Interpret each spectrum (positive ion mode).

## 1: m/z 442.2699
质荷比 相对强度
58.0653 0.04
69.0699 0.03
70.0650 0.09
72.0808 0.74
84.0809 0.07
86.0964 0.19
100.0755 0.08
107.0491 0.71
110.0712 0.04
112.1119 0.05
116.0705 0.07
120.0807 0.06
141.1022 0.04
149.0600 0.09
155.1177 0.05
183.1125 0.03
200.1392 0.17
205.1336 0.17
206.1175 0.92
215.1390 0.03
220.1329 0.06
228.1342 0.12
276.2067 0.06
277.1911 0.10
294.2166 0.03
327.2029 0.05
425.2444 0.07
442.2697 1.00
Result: Likely formula C25H35N3O4 ([M+H]+, ion C25H36N3O4+). Likely class: Phenols. Confidence 0.96. RT 231 s.
Peaks:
m/z 58.0653 C3H8N+
m/z 70.0650 C4H8N+
m/z 72.0808 C4H10N+
m/z 84.0809 C5H10N+
m/z 86.0964 C5H12N+
m/z 100.0755 C5H10NO+
m/z 107.0491 C7H7O+
m/z 110.0712 C5H8N3+
m/z 112.1119 C7H14N+
m/z 116.0705 C5H10NO2+
m/z 120.0807 C8H10N+
m/z 149.0600 C9H9O2+
m/z 155.1177 C8H15N2O+
m/z 200.1392 C9H18N3O2+
m/z 205.1336 C12H17N2O+
m/z 206.1175 C12H16NO2+
m/z 220.1329 C13H18NO2+
m/z 228.1342 C10H18N3O3+
m/z 276.2067 C16H26N3O+
m/z 277.1911 C16H25N2O2+
m/z 425.2444 C25H33N2O4+ (NH3 lost)
m/z 442.2697 C25H36N3O4+ precursor
Possible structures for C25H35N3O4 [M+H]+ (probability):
NCCCCN(CCCNC(=O)CCc1ccc(O)cc1)C(=O)CCc1ccc(O)cc1 (in silico): 0.17
O=C(CCc1ccc(O)cc1)NCCCCNCCCNC(=O)CCc1ccc(O)cc1 (in silico): 0.03
other: 0.80

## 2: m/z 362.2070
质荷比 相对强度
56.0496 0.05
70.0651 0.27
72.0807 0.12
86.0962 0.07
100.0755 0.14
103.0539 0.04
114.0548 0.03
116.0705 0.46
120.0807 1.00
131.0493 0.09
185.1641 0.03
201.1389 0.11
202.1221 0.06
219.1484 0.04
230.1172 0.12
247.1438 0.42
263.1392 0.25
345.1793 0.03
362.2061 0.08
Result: Likely formula C19H27N3O4 ([M+H]+, ion C19H28N3O4+). Confidence 1.00. RT 234 s.
Peaks:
m/z 56.0496 C3H6N+
m/z 70.0651 C4H8N+
m/z 72.0807 C4H10N+
m/z 86.0962 C5H12N+
m/z 100.0755 C5H10NO+
m/z 103.0539 C8H7+
m/z 116.0705 C5H10NO2+
m/z 120.0807 C8H10N+
m/z 131.0493 C9H7O+
m/z 201.1389 C13H17N2+
m/z 202.1221 C13H16NO+
m/z 219.1484 C13H19N2O+
m/z 230.1172 C14H16NO2+
m/z 247.1438 C14H19N2O2+
m/z 263.1392 C14H19N2O3+ (C5H9NO lost)
m/z 362.2061 C19H28N3O4+ precursor
Possible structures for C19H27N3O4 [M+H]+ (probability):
NCCCCC(=O)NC(Cc1ccccc1)C(=O)N1CCCC1C(=O)O (in silico): 0.17
Val-Phe-Pro, CC(C)C(N)C(=O)NC(Cc1ccccc1)C(=O)N1CCCC1C(=O)O: 0.04
other: 0.79

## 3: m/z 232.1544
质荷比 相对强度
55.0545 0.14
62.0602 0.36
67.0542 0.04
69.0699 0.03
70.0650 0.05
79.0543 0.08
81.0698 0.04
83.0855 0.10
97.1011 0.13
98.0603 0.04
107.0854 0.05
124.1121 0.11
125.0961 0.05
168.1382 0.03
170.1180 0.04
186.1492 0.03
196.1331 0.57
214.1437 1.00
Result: The ion is C11H22NO4+. Likely class: Hydroxy acids and derivatives. Confidence 1.00. RT 235 s.
Peaks:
m/z 55.0545 C4H7+
m/z 62.0602 C2H8NO+
m/z 67.0542 C5H7+
m/z 70.0650 C4H8N+
m/z 79.0543 C6H7+
m/z 81.0698 C6H9+
m/z 83.0855 C6H11+
m/z 97.1011 C7H13+
m/z 107.0854 C8H11+
m/z 124.1121 C8H14N+
m/z 125.0961 C8H13O+
m/z 196.1331 C11H18NO2+ (2 H2O lost)
m/z 214.1437 C11H20NO3+ (H2O lost)

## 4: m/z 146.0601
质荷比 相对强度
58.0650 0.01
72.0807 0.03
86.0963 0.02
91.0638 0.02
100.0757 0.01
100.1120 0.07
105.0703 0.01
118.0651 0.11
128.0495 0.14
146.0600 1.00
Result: The ion is C9H8NO+. Confidence 1.00. RT 235 s.
Peaks:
m/z 118.0651 C8H8N+ (CO lost)
m/z 128.0495 C9H6N+ (H2O lost)
m/z 146.0600 C9H8NO+ precursor

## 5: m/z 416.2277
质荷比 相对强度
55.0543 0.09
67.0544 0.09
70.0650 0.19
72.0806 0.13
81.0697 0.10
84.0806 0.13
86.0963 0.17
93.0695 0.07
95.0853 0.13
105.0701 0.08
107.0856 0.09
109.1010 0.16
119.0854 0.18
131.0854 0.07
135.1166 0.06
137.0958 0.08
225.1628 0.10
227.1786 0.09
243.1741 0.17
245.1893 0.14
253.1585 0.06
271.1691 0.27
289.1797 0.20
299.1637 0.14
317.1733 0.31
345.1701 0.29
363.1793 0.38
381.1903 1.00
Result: Likely formula C20H30O8 ([M+NH4]+, ion C20H34NO8+). Confidence 0.91. RT 235 s.
Peaks:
m/z 55.0543 C4H7+
m/z 67.0544 C5H7+
m/z 81.0697 C6H9+
m/z 93.0695 C7H9+
m/z 95.0853 C7H11+
m/z 105.0701 C8H9+
m/z 107.0856 C8H11+
m/z 109.1010 C8H13+
m/z 119.0854 C9H11+
m/z 131.0854 C10H11+
m/z 135.1166 C10H15+
m/z 137.0958 C9H13O+
m/z 225.1628 C17H21+
m/z 227.1786 C17H23+
m/z 243.1741 C17H23O+
m/z 245.1893 C17H25O+
m/z 253.1585 C18H21O+
m/z 271.1691 C18H23O2+
m/z 289.1797 C18H25O3+
m/z 299.1637 C19H23O3+
m/z 345.1701 C20H25O5+ (H9NO3 lost)
m/z 363.1793 C20H27O6+ (2 H2O + NH3 lost)
m/z 381.1903 C20H29O7+ (H2O + NH3 lost)
Possible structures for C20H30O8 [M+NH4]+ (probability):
O=C(O)C1(C(=O)O)CCCCCCC1C1CCCCCCC1(C(=O)O)C(=O)O: 0.08
2-cyclooctylcyclooctane-1,1,2,8-tetracarboxylic acid, O=C(O)C1CCCCCC(C(=O)O)(C2CCCCCCC2)C1(C(=O)O)C(=O)O: 0.07
6-cyclooctylcyclooctane-1,2,4,5-tetracarboxylic acid, O=C(O)C1CCC(C2CCCCCCC2)C(C(=O)O)C(C(=O)O)CC1C(=O)O: 0.06
O=C(O)C1(C(=O)O)CCCCCC(C2CCCCCCC2(C(=O)O)C(=O)O)C1: 0.04
other: 0.75

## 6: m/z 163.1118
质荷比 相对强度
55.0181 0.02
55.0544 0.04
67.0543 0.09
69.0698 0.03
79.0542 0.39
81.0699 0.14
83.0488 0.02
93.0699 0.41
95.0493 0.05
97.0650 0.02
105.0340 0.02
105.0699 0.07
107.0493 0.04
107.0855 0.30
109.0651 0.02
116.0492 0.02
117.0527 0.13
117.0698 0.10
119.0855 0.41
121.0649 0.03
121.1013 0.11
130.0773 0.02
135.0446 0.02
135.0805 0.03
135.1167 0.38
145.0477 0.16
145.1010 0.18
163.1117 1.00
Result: The ion is C11H15O+. Confidence 1.00. RT 236 s.
Peaks:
m/z 55.0181 C3H3O+
m/z 55.0544 C4H7+
m/z 67.0543 C5H7+ (C6H8O lost)
m/z 69.0698 C5H9+ (C6H6O lost)
m/z 79.0542 C6H7+ (C5H8O lost)
m/z 81.0699 C6H9+ (C5H6O lost)
m/z 83.0488 C5H7O+ (C6H8 lost)
m/z 93.0699 C7H9+ (C4H6O lost)
m/z 95.0493 C6H7O+ (C5H8 lost)
m/z 97.0650 C6H9O+ (C5H6 lost)
m/z 105.0340 C7H5O+ (C4H10 lost)
m/z 105.0699 C8H9+ (C3H6O lost)
m/z 107.0493 C7H7O+ (C4H8 lost)
m/z 107.0855 C8H11+ (C3H4O lost)
m/z 109.0651 C7H9O+ (C4H6 lost)
m/z 117.0698 C9H9+ (C2H6O lost)
m/z 119.0855 C9H11+ (C2H4O lost)
m/z 121.0649 C8H9O+ (C3H6 lost)
m/z 135.0805 C9H11O+ (C2H4 lost)
m/z 135.1167 C10H15+ (CO lost)
m/z 145.1010 C11H13+ (H2O lost)
m/z 163.1117 C11H15O+ precursor

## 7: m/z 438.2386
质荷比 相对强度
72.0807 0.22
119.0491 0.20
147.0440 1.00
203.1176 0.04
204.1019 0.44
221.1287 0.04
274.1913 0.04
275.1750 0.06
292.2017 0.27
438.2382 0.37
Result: Level 3: C25H31N3O4 | [M+H]+ | Dicoumaroyl Spermidine or isomer | C(CCNC(=O)C=Cc1ccc(O)cc1)CNCCCNC(=O)C=Cc1ccc(O)cc1. RT 237 s.
Peaks:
m/z 72.0807 C4H10N+
m/z 119.0491 C8H7O+
m/z 147.0440 C9H7O2+
m/z 203.1176 C12H15N2O+
m/z 204.1019 C12H14NO2+
m/z 221.1287 C12H17N2O2+
m/z 274.1913 C16H24N3O+
m/z 275.1750 C16H23N2O2+
m/z 292.2017 C16H26N3O2+
m/z 438.2382 C25H32N3O4+ precursor

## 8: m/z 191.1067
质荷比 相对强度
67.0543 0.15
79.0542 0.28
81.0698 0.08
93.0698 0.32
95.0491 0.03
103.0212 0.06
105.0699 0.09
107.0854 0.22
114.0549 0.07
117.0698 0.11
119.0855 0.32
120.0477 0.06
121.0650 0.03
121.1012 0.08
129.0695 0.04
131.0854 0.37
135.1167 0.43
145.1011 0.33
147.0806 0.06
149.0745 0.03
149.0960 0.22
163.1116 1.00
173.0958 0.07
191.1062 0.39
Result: The ion is C12H15O2+. Confidence 1.00. RT 237 s.
Peaks:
m/z 67.0543 C5H7+
m/z 79.0542 C6H7+
m/z 81.0698 C6H9+
m/z 93.0698 C7H9+ (C5H6O2 lost)
m/z 105.0699 C8H9+ (C4H6O2 lost)
m/z 107.0854 C8H11+ (C4H4O2 lost)
m/z 117.0698 C9H9+ (C3H6O2 lost)
m/z 119.0855 C9H11+ (C3H4O2 lost)
m/z 129.0695 C10H9+ (C2H6O2 lost)
m/z 131.0854 C10H11+ (C2H4O2 lost)
m/z 135.1167 C10H15+ (C2O2 lost)
m/z 145.1011 C11H13+ (CH2O2 lost)
m/z 147.0806 C10H11O+ (C2H4O lost)
m/z 149.0960 C10H13O+ (C2H2O lost)
m/z 163.1116 C11H15O+ (CO lost)
m/z 173.0958 C12H13O+ (H2O lost)
m/z 191.1062 C12H15O2+ precursor

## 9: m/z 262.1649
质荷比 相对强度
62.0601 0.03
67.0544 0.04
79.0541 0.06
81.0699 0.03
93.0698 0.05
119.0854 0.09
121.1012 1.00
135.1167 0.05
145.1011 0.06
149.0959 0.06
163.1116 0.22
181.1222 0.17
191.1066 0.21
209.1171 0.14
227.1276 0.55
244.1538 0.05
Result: The ion is C12H24NO5+. Confidence 1.00. RT 237 s.
Peaks:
m/z 67.0544 C5H7+
m/z 79.0541 C6H7+
m/z 93.0698 C7H9+
m/z 119.0854 C9H11+
m/z 135.1167 C10H15+
m/z 145.1011 C11H13+
m/z 149.0959 C10H13O+
m/z 163.1116 C11H15O+ (CH9NO4 lost)
m/z 181.1222 C11H17O2+ (CH7NO3 lost)
m/z 191.1066 C12H15O2+ (H9NO3 lost)
m/z 209.1171 C12H17O3+ (2 H2O + NH3 lost)
m/z 227.1276 C12H19O4+ (H2O + NH3 lost)
m/z 244.1538 C12H22NO4+ (H2O lost)

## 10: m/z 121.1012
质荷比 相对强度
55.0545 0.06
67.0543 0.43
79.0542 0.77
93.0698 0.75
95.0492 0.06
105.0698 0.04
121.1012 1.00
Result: The ion is C9H13+. Confidence 1.00. RT 237 s.
Peaks:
m/z 55.0545 C4H7+ (C5H6 lost)
m/z 67.0543 C5H7+ (C4H6 lost)
m/z 79.0542 C6H7+ (C3H6 lost)
m/z 93.0698 C7H9+ (C2H4 lost)
m/z 105.0698 C8H9+ (CH4 lost)

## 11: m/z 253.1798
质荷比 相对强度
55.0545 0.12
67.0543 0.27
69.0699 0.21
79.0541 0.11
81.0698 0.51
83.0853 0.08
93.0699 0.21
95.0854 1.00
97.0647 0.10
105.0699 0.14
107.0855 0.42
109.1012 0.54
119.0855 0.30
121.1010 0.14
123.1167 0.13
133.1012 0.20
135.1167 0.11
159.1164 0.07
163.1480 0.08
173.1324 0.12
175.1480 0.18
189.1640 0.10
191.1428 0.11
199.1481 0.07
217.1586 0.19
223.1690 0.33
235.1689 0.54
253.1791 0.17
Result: Likely formula C15H24O3 ([M+H]+, ion C15H25O3+). Confidence 0.87. RT 237 s.
Peaks:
m/z 55.0545 C4H7+
m/z 67.0543 C5H7+
m/z 69.0699 C5H9+
m/z 79.0541 C6H7+
m/z 81.0698 C6H9+
m/z 83.0853 C6H11+
m/z 93.0699 C7H9+
m/z 95.0854 C7H11+
m/z 97.0647 C6H9O+
m/z 105.0699 C8H9+
m/z 107.0855 C8H11+
m/z 109.1012 C8H13+
m/z 119.0855 C9H11+
m/z 123.1167 C9H15+
m/z 133.1012 C10H13+
m/z 135.1167 C10H15+
m/z 159.1164 C12H15+ (C3H10O3 lost)
m/z 163.1480 C12H19+ (C3H6O3 lost)
m/z 173.1324 C13H17+ (C2H8O3 lost)
m/z 175.1480 C13H19+ (C2H6O3 lost)
m/z 189.1640 C14H21+ (CH2O2 + H2O lost)
m/z 191.1428 C13H19O+ (C2H6O2 lost)
m/z 199.1481 C15H19+ (3 H2O lost)
m/z 217.1586 C15H21O+ (2 H2O lost)
m/z 223.1690 C14H23O2+ (CH2O lost)
m/z 235.1689 C15H23O2+ (H2O lost)
m/z 253.1791 C15H25O3+ precursor

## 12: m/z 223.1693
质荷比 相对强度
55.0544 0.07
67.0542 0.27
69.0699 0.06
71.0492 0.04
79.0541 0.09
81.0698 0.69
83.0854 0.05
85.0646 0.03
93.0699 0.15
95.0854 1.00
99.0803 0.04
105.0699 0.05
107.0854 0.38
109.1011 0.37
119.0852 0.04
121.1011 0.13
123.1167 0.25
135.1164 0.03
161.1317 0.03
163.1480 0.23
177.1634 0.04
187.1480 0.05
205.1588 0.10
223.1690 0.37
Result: The ion is C14H23O2+. Confidence 1.00. RT 237 s.
Peaks:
m/z 55.0544 C4H7+
m/z 67.0542 C5H7+
m/z 69.0699 C5H9+
m/z 79.0541 C6H7+
m/z 81.0698 C6H9+
m/z 83.0854 C6H11+
m/z 93.0699 C7H9+
m/z 95.0854 C7H11+
m/z 105.0699 C8H9+
m/z 107.0854 C8H11+
m/z 109.1011 C8H13+
m/z 123.1167 C9H15+
m/z 163.1480 C12H19+ (C2H4O2 lost)
m/z 177.1634 C13H21+ (CH2O2 lost)
m/z 187.1480 C14H19+ (2 H2O lost)
m/z 205.1588 C14H21O+ (H2O lost)
m/z 223.1690 C14H23O2+ precursor

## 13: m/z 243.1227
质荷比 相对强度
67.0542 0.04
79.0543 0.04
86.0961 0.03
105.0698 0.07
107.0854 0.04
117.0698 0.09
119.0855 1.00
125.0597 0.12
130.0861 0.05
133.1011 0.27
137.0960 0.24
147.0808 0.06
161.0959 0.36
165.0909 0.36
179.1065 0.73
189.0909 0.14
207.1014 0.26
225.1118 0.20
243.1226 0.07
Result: The ion is C12H19O5+. Confidence 1.00. RT 240 s.
Peaks:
m/z 67.0542 C5H7+
m/z 79.0543 C6H7+
m/z 105.0698 C8H9+
m/z 117.0698 C9H9+
m/z 119.0855 C9H11+
m/z 125.0597 C7H9O2+
m/z 133.1011 C10H13+
m/z 137.0960 C9H13O+
m/z 147.0808 C10H11O+ (C2H8O4 lost)
m/z 161.0959 C11H13O+ (CH6O4 lost)
m/z 165.0909 C10H13O2+ (C2H6O3 lost)
m/z 179.1065 C11H15O2+ (CH2O2 + H2O lost)
m/z 189.0909 C12H13O2+ (3 H2O lost)
m/z 207.1014 C12H15O3+ (2 H2O lost)
m/z 225.1118 C12H17O4+ (H2O lost)
m/z 243.1226 C12H19O5+ precursor

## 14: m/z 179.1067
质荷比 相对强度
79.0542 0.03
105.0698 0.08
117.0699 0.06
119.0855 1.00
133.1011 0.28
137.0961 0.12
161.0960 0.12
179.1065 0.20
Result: The ion is C11H15O2+. Confidence 1.00. RT 240 s.
Peaks:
m/z 105.0698 C8H9+ (C3H6O2 lost)
m/z 117.0699 C9H9+ (C2H6O2 lost)
m/z 119.0855 C9H11+ (C2H4O2 lost)
m/z 133.1011 C10H13+ (CH2O2 lost)
m/z 137.0961 C9H13O+ (C2H2O lost)
m/z 161.0960 C11H13O+ (H2O lost)
m/z 179.1065 C11H15O2+ precursor

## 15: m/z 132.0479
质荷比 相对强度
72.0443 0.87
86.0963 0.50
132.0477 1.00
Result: The ion is C5H10NOS+. May be an in-source fragment. Confidence 0.92. RT 240 s.
Peaks:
m/z 72.0443 C3H6NO+ (C2H4S lost)
m/z 132.0477 C5H10NOS+ precursor

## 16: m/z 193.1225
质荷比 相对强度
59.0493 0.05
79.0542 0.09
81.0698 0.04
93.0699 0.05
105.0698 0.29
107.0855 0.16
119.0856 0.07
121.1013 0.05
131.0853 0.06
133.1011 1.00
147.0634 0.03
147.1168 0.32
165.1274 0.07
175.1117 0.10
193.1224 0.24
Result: The ion is C12H17O2+. Confidence 1.00. RT 240 s.
Peaks:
m/z 59.0493 C3H7O+
m/z 79.0542 C6H7+
m/z 93.0699 C7H9+
m/z 105.0698 C8H9+ (C4H8O2 lost)
m/z 107.0855 C8H11+ (C4H6O2 lost)
m/z 119.0856 C9H11+ (C3H6O2 lost)
m/z 131.0853 C10H11+ (C2H6O2 lost)
m/z 133.1011 C10H13+ (C2H4O2 lost)
m/z 147.1168 C11H15+ (CH2O2 lost)
m/z 165.1274 C11H17O+ (CO lost)
m/z 175.1117 C12H15O+ (H2O lost)
m/z 193.1224 C12H17O2+ precursor

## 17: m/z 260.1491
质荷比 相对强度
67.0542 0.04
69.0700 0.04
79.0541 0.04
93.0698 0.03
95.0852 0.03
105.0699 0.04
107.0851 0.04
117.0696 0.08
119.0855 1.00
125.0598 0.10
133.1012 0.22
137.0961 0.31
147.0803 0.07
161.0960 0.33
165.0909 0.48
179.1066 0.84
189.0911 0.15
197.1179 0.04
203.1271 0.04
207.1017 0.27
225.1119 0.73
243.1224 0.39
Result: The ion is C12H22NO5+. Confidence 1.00. RT 241 s.
Peaks:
m/z 79.0541 C6H7+
m/z 105.0699 C8H9+
m/z 107.0851 C8H11+
m/z 117.0696 C9H9+
m/z 119.0855 C9H11+
m/z 125.0598 C7H9O2+
m/z 133.1012 C10H13+
m/z 137.0961 C9H13O+
m/z 147.0803 C10H11O+
m/z 161.0960 C11H13O+ (CH9NO4 lost)
m/z 165.0909 C10H13O2+ (C2H9NO3 lost)
m/z 179.1066 C11H15O2+ (CH7NO3 lost)
m/z 189.0911 C12H13O2+ (H9NO3 lost)
m/z 197.1179 C11H17O3+ (CH5NO2 lost)
m/z 203.1271 C10H19O4+ (C2H3NO lost)
m/z 207.1017 C12H15O3+ (2 H2O + NH3 lost)
m/z 225.1119 C12H17O4+ (H2O + NH3 lost)
m/z 243.1224 C12H19O5+ (NH3 lost)

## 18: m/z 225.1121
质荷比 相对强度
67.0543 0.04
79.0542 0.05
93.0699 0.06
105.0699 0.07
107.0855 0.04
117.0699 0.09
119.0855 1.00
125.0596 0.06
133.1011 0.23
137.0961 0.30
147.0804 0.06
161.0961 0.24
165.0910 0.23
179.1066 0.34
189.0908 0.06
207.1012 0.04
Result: The ion is C12H17O4+. Confidence 1.00. RT 241 s.
Peaks:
m/z 67.0543 C5H7+
m/z 79.0542 C6H7+
m/z 93.0699 C7H9+
m/z 105.0699 C8H9+
m/z 107.0855 C8H11+
m/z 117.0699 C9H9+
m/z 119.0855 C9H11+
m/z 125.0596 C7H9O2+
m/z 133.1011 C10H13+ (C2H4O4 lost)
m/z 137.0961 C9H13O+ (C3H4O3 lost)
m/z 147.0804 C10H11O+ (C2H6O3 lost)
m/z 161.0961 C11H13O+ (CH2O2 + H2O lost)
m/z 165.0910 C10H13O2+ (C2H4O2 lost)
m/z 179.1066 C11H15O2+ (CH2O2 lost)
m/z 189.0908 C12H13O2+ (2 H2O lost)
m/z 207.1012 C12H15O3+ (H2O lost)

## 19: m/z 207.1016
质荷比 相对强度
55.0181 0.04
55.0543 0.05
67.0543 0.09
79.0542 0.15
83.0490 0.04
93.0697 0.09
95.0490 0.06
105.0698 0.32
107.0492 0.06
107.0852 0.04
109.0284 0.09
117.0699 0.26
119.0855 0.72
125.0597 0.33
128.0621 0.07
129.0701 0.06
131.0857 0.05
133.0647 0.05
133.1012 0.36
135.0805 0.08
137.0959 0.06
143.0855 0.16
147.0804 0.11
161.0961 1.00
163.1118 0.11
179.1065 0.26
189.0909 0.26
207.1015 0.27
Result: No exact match. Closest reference: 2-Methyl-3-methoxy-4-phenylbutyric acid, COC(Cc1ccccc1)C(C)C(=O)O ([M+H]+ 209.1172), shifted by -2.0157 (-H2). Formula C12H14O3, [M+H]+. The formula is firmer than the structure. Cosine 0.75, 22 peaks. May be an in-source fragment of scan 13. RT 241 s.
Peaks:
m/z 67.0543 C5H7+
m/z 79.0542 C6H7+
m/z 83.0490 C5H7O+
m/z 93.0697 C7H9+
m/z 105.0698 C8H9+
m/z 107.0492 C7H7O+
m/z 107.0852 C8H11+
m/z 117.0699 C9H9+ (C3H6O3 lost)
m/z 119.0855 C9H11+ (C3H4O3 lost)
m/z 129.0701 C10H9+ (C2H6O3 lost)
m/z 131.0857 C10H11+ (C2H4O3 lost)
m/z 133.1012 C10H13+ (C2H2O3 lost)
m/z 143.0855 C11H11+ (CH2O2 + H2O lost)
m/z 147.0804 C10H11O+ (C2H4O2 lost)
m/z 161.0961 C11H13O+ (CH2O2 lost)
m/z 163.1118 C11H15O+ (CO2 lost)
m/z 179.1065 C11H15O2+ (CO lost)
m/z 189.0909 C12H13O2+ (H2O lost)
m/z 207.1015 C12H15O3+ precursor

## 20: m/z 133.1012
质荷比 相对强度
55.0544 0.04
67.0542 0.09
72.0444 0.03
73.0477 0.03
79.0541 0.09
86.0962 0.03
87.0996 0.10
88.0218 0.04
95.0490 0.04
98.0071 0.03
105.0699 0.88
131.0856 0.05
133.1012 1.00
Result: The ion is C10H13+. May be an in-source fragment. Confidence 1.00. RT 242 s.
Peaks:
m/z 55.0544 C4H7+ (C6H6 lost)
m/z 67.0542 C5H7+ (C5H6 lost)
m/z 79.0541 C6H7+ (C4H6 lost)
m/z 105.0699 C8H9+ (C2H4 lost)
m/z 133.1012 C10H13+ precursor

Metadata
Organism: Mus musculus
Instrument: Q Exactive
Study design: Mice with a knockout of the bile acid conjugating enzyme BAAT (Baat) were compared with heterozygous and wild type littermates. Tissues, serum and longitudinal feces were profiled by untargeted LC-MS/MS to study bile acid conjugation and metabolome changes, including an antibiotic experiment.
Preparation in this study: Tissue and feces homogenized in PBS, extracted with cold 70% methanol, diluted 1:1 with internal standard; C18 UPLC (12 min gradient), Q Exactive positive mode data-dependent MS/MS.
Genotype: Baat knockout
Extract: 70% methanol
Material: feces
Study: BAAT knockout mouse metabolome
Tags: Mouse, bile acid, BAAT
MassIVE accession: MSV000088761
